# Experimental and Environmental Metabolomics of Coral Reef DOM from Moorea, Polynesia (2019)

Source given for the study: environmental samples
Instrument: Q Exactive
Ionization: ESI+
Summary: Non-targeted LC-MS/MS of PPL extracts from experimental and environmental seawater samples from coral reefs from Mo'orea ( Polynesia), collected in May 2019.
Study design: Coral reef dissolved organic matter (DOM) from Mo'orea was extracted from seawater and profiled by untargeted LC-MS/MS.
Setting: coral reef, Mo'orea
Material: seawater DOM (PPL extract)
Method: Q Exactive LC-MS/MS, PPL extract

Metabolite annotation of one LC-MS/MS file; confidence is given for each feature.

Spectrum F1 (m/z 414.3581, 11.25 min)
228.196 | 50 C13H26NO2+
212.201 | 9 C13H26NO+
211.169 | 9 C13H23O2+
210.185 | 100 C13H24NO+
193.159 | 19 C13H21O+
177.164 | 5 C13H21+
175.148 | 30 C13H19+
147.117 | 5 C11H15+
133.101 | 9 C10H13+
119.086 | 6 C9H11+
111.081 | 5 C7H11O+
109.101 | 16 C8H13+
97.101 | 9 C7H13+
95.086 | 22 C7H11+
93.070 | 5 C7H9+
83.086 | 8 C6H11+
81.070 | 11 C6H9+
75.044 | 12 C3H7O2+
Assignment: Tentative composition C24H48NO4+.

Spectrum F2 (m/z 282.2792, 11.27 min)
282.279 | 100 precursor
265.253 | 36 C18H33O+ (NH3 lost)
247.242 | 45 C18H31+ (H2O + NH3 lost)
149.133 | 24 C11H17+
135.117 | 34 C10H15+
121.101 | 26
114.091 | 20 C6H12NO+
111.117 | 22 C8H15+
111.081 | 16 C7H11O+
109.101 | 21 C8H13+
107.086 | 17 C8H11+
100.076 | 19 C5H10NO+
97.101 | 52 C7H13+
97.065 | 16 C6H9O+
95.086 | 36 C7H11+
93.070 | 14 C7H9+
83.086 | 48 C6H11+
81.070 | 31 C6H9+
Assignment: Composition C18H36NO+; not identified further. Likely class: Fatty Acyls.

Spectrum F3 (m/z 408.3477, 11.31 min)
195.123 | 5
144.102 | 69 C7H14NO2+
133.086 | 3
126.091 | 100 C7H12NO+
108.081 | 2
98.097 | 16 C6H12N+
89.060 | 9
83.086 | 13 C6H11+
82.065 | 4
81.070 | 11 C6H9+
Assignment: Ion C25H46NO3+, likely [M+H]+ of C25H45NO3; structure open.

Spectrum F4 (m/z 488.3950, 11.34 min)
247.206 | 12 C17H27O+
229.196 | 24 C17H25+
207.159 | 100 C10H23O4+
173.133 | 13 C13H17+
159.117 | 10 C12H15+
151.097 | 29 C6H15O4+
149.133 | 10 C11H17+
147.117 | 12 C11H15+
145.122 | 12 C8H17O2+
133.101 | 10 C10H13+
133.086 | 19
121.101 | 11
119.086 | 11 C9H11+
109.101 | 13 C8H13+
107.086 | 13 C8H11+
95.086 | 17 C7H11+
89.060 | 38
81.070 | 14 C6H9+
Assignment: Composition C27H54NO6+; not identified further.

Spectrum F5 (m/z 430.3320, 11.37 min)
344.977 | 5
248.165 | 33 C15H22NO2+
168.138 | 5 C10H18NO+
166.086 | 3
154.123 | 100 C9H16NO+
151.112 | 4 C10H15O+
150.128 | 3
137.096 | 4
133.102 | 4 C10H13+
131.071 | 4 C6H11O3+
119.086 | 3
113.060 | 6 C6H9O2+
109.101 | 15 C8H13+
107.086 | 7 C8H11+
95.086 | 6 C7H11+
93.070 | 5 C7H9+
85.065 | 4
81.070 | 5 C6H9+
Assignment: Composition C27H44NO3+; not identified further.

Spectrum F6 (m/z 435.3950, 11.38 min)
435.389 | 4
418.369 | 3
171.149 | 65 C9H19N2O+
154.123 | 100 C9H16NO+
137.097 | 4
133.086 | 2
119.086 | 3
109.101 | 10 C8H13+
95.086 | 4 C7H11+
89.060 | 3
81.070 | 3
Assignment: Composition C27H51N2O2+; not identified further.

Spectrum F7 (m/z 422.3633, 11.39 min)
422.363 | 3 precursor
158.118 | 83 C8H16NO2+
140.107 | 100 C8H14NO+
123.080 | 5 C8H11O+
122.096 | 3
112.112 | 2
97.101 | 14 C7H13+
95.086 | 26 C7H11+
81.070 | 2
Assignment: Ion C26H48NO3+, likely [M+H]+ of C26H47NO3; structure open.

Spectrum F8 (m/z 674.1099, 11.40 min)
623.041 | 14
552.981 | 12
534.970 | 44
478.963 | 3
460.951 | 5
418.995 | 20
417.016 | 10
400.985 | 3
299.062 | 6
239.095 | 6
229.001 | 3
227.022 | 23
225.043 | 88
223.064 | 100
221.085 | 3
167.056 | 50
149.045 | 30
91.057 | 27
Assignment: Unknown.

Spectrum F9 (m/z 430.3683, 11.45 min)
430.370 | 15 precursor
263.238 | 7 C18H31O+
168.138 | 32 C10H18NO+
151.112 | 62 C10H15O+
150.128 | 14 C10H16N+
133.101 | 87 C10H13+
113.060 | 6 C6H9O2+
110.097 | 18 C7H12N+
109.101 | 11 C8H13+
107.086 | 8 C8H11+
105.070 | 9 C8H9+
98.097 | 5 C6H12N+
95.086 | 10 C7H11+
95.049 | 5 C6H7O+
93.070 | 100 C7H9+
91.054 | 7 C7H7+
85.065 | 5 C5H9O+
81.070 | 12 C6H9+
Assignment: Composition C28H48NO2+; not identified further.

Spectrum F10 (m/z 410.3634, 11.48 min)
172.133 | 100 C9H18NO2+
154.123 | 91 C9H16NO+
137.096 | 5 C9H13O+
119.086 | 4
111.117 | 2
109.101 | 15 C8H13+
95.086 | 5 C7H11+
Assignment: Ion C25H48NO3+, likely [M+H]+ of C25H47NO3; structure open.
Candidates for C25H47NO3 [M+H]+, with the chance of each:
CCCCCCCCCCCCCCCC(=O)NCC1(CC(=O)O)CCCCC1 (in silico), p=0.15
2-(hexadecanoylamino)-6-methyl-5-methylideneheptanoic acid, C=C(CCC(NC(=O)CCCCCCCCCCCCCCC)C(=O)O)C(C)C, p=0.05
none of these, p=0.80

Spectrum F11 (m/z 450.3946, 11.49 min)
414.374 | 13 C28H48NO+ (2 H2O lost)
282.278 | 10 C18H36NO+
186.149 | 5 C10H20NO2+
169.122 | 7 C10H17O2+
168.138 | 25 C10H18NO+
151.112 | 23 C10H15O+
150.128 | 41 C10H16N+
133.101 | 100 C10H13+
123.117 | 43 C9H15+
109.101 | 9 C8H13+
108.081 | 6 C7H10N+
107.086 | 99 C8H11+
105.070 | 7 C8H9+
97.101 | 4 C7H13+
95.086 | 7 C7H11+
93.070 | 14 C7H9+
91.054 | 4 C7H7+
81.070 | 9 C6H9+
Assignment: Tentative composition C28H52NO3+.

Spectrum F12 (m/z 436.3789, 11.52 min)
418.368 | 3
172.133 | 100 C9H18NO2+
154.123 | 92 C9H16NO+
137.096 | 5 C9H13O+
136.112 | 3
119.086 | 3
111.117 | 2
109.101 | 17 C8H13+
95.086 | 3 C7H11+
Assignment: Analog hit: FA 18:1 amide of gamma-aminobutyric acid | [M+H]+ | delta +68.0626 | +C5H8. Formula C27H49NO3, [M+H]+. Treat the relationship as a lead only.

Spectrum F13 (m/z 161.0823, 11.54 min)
161.082 | 87 precursor
138.066 | 10
134.071 | 13 C7H8N3+ (HCN lost)
121.063 | 100 C6H7N3+•
120.056 | 55 C6H6N3+ (C2H3N lost)
119.061 | 3
107.060 | 3
105.070 | 3
96.044 | 3
95.060 | 3
93.045 | 18 C5H5N2+ (C3H4N2 lost)
81.045 | 2
79.029 | 15 C4H3N2+ (C4H6N2 lost)
Assignment: Composition C8H9N4+; not identified further.

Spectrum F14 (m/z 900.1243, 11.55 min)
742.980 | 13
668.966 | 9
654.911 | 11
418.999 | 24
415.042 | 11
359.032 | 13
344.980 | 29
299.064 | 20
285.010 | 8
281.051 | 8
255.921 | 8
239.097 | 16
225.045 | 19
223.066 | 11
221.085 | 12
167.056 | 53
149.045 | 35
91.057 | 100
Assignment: Unassigned.

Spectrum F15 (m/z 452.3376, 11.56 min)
341.269 | 25 C20H37O4+
239.149 | 10
229.144 | 100 C12H21O4+
213.149 | 36 C12H21O3+
211.133 | 12 C12H19O3+
173.117 | 37 C9H17O3+
170.118 | 16 C9H16NO2+
157.122 | 10 C9H17O2+
155.107 | 28 C9H15O2+
139.112 | 45 C9H15O+
133.086 | 9
121.101 | 15
109.101 | 51 C8H13+
95.086 | 10 C7H11+
93.070 | 9 C7H9+
89.060 | 11
81.070 | 11 C6H9+
75.044 | 20 C3H7O2+
Assignment: Tentative composition C26H46NO5+. Another ion of the same compound would help confirm this.

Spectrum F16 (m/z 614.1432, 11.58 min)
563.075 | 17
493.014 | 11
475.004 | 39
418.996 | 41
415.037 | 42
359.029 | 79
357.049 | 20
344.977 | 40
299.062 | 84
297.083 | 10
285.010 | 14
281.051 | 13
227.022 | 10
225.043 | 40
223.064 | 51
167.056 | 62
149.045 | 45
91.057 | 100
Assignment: Not annotated.

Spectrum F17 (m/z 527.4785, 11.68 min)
450.395 | 6 C28H52NO3+ (C3H11NO lost)
432.383 | 13 C28H50NO2+ (C3H13NO2 lost)
317.317 | 3
282.281 | 3
246.082 | 8
245.079 | 14
186.149 | 100 C10H20NO2+
168.138 | 44 C10H18NO+
156.139 | 4
145.101 | 3
133.102 | 5 C10H13+
133.086 | 4
129.073 | 5
123.117 | 4
107.086 | 5 C8H11+
93.070 | 3
89.060 | 6
81.070 | 4 C6H9+
Assignment: Composition C31H63N2O4+; not identified further.

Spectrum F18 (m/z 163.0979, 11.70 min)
163.098 | 98 precursor
146.071 | 3
140.082 | 21
136.087 | 35 C7H10N3+ (HCN lost)
123.079 | 43 C6H9N3+•
122.071 | 100 C6H8N3+ (C2H3N lost)
121.076 | 4
120.056 | 2
110.071 | 2
105.034 | 7
98.071 | 3
97.076 | 12 C5H9N2+ (C3H2N2 lost)
95.060 | 11 C5H7N2+ (C3H4N2 lost)
82.053 | 43
81.045 | 41 C4H5N2+ (C4H6N2 lost)
Assignment: Composition C8H11N4+; not identified further.

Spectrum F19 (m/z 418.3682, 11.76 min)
418.369 | 7 precursor
282.279 | 7 C18H36NO+
247.242 | 2
201.112 | 3
154.123 | 100 C9H16NO+
139.112 | 2
137.096 | 13 C9H13O+
136.112 | 27 C9H14N+
119.086 | 26 C9H11+
111.081 | 5 C7H11O+
110.096 | 5 C7H12N+
109.101 | 11 C8H13+
95.086 | 14 C7H11+
95.049 | 2
93.070 | 42 C7H9+
91.054 | 13 C7H7+
83.086 | 3
81.070 | 4
Assignment: Tentative composition C27H48NO2+.

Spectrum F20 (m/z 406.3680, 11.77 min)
256.264 | 31 C16H34NO+
227.180 | 15
168.138 | 11 C10H18NO+
151.112 | 22 C10H15O+
150.128 | 4 C10H16N+
142.123 | 100 C8H16NO+
133.101 | 30 C10H13+
125.096 | 3
124.112 | 9 C8H14N+
110.096 | 6 C7H12N+
109.101 | 3
107.086 | 10 C8H11+
98.096 | 5 C6H12N+
95.085 | 3
93.070 | 35 C7H9+
87.044 | 25 C4H7O2+
81.070 | 5 C6H9+
79.055 | 7 C6H7+
Assignment: Composition C26H48NO2+; not identified further.
